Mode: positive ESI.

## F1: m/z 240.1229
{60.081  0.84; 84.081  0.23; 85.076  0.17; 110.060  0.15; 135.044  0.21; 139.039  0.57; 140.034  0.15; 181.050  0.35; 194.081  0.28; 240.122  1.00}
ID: Likely formula C12H17NO4 ([M+H]+, ion C12H18NO4+). Class: Carboxylic acids and derivatives. Estimated probability 0.82. Eluted at 0.4 min.
Possible structures (probability): [1-carboxy-2-(3,4-dihydroxyphenyl)ethyl]-trimethylazanium, C[N+](C)(C)C(Cc1ccc(O)c(O)c1)C(=O)O as [M+H]+ 0.18; 3-(3,4-dihydroxyphenyl)-2-(propylamino)propanoic acid, CCCNC(Cc1ccc(O)c(O)c1)C(=O)O as [M+H]+ 0.09; 3-(3,4-dihydroxyphenyl)-2-(propan-2-ylamino)propanoic acid, CC(C)NC(Cc1ccc(O)c(O)c1)C(=O)O as [M+H]+ 0.04; not listed 0.69
Peak formulas, by exact mass: 240.122 precursor; 194.081 C10H12NO3+ (loss of C2H6O); 181.050 C9H9O4+ (loss of C3H9N); 140.034 C6H6NO3+; 139.039 C7H7O3+; 135.044 C8H7O2+; 110.060 C6H8NO+; 84.081 C5H10N+; 60.081 C3H10N+

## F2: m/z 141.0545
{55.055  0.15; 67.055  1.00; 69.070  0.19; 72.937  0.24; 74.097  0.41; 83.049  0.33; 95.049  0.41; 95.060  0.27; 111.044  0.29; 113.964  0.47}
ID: Ion formula C7H9O3+; adduct and structure open. Estimated probability 0.99. Eluted at 0.4 min.
Peak formulas, by exact mass: 111.044 C6H7O2+ (loss of CH2O); 95.049 C6H7O+ (loss of CH2O2); 83.049 C5H7O+ (loss of C2H2O2); 69.070 C5H9+ (loss of C2O3); 67.055 C5H7+ (loss of C2H2O3); 55.055 C4H7+ (loss of C3H2O3)

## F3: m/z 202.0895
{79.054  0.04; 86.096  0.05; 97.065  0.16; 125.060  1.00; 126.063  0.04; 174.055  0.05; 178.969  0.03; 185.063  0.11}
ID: Ion formula C9H16NO2S+; adduct and structure open. Estimated probability 0.92. Eluted at 0.5 min.
Peak formulas, by exact mass: 185.063 C9H13O2S+ (loss of NH3); 125.060 C7H9O2+ (loss of C2H7NS); 97.065 C6H9O+; 86.096 C5H12N+

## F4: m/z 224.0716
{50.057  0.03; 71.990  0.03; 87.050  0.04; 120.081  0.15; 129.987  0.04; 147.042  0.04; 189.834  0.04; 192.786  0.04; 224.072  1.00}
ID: Ion formula C9H15NNaO2S+; adduct and structure open. Another ion of the same compound would help confirm this. Estimated probability 0.90. Eluted at 0.6 min.
Peak formulas, by exact mass: 224.072 precursor; 147.042 C7H8NaO2+ (loss of C2H7NS); 120.081 C8H10N+; 71.990 C2H2NS+

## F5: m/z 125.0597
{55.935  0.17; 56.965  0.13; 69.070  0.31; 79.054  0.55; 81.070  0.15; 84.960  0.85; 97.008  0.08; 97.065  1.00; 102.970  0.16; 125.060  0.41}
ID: Ion formula C7H9O2+; adduct and structure open. Class: Phenols. Estimated probability 1.00. Eluted at 0.6 min.
Possible structures for C7H8O2 [M+H]+ (probability): Guaiacol, COc1ccccc1O 0.16; 4-Methylcatechol, Cc1ccc(O)c(O)c1 0.05; Methylhydroquinone, Cc1cc(O)ccc1O 0.04; 4-Methoxyphenol, COc1ccc(O)cc1 0.04; 3-methylcatechol, Cc1cccc(O)c1O 0.03; not listed 0.68
Peak formulas, by exact mass: 125.060 precursor; 97.065 C6H9O+ (loss of CO); 81.070 C6H9+ (loss of CO2); 79.054 C6H7+ (loss of CH2O2); 69.070 C5H9+ (loss of C2O2)

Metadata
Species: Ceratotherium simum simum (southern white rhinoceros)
Mass spectrometer: Q Exactive
Study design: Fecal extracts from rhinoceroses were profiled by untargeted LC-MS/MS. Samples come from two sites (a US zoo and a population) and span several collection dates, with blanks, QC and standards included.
Sample metadata: extract: methanol-water (1:1); health: healthy; latitude and longitude as deposited: 32.88 N, 117.23 W; sex: female; material: feces; method: C18 reverse phase, positive ESI, Q Exactive; setting: zoo
Data set: SD Zoo - Rhino fecal samples 2019
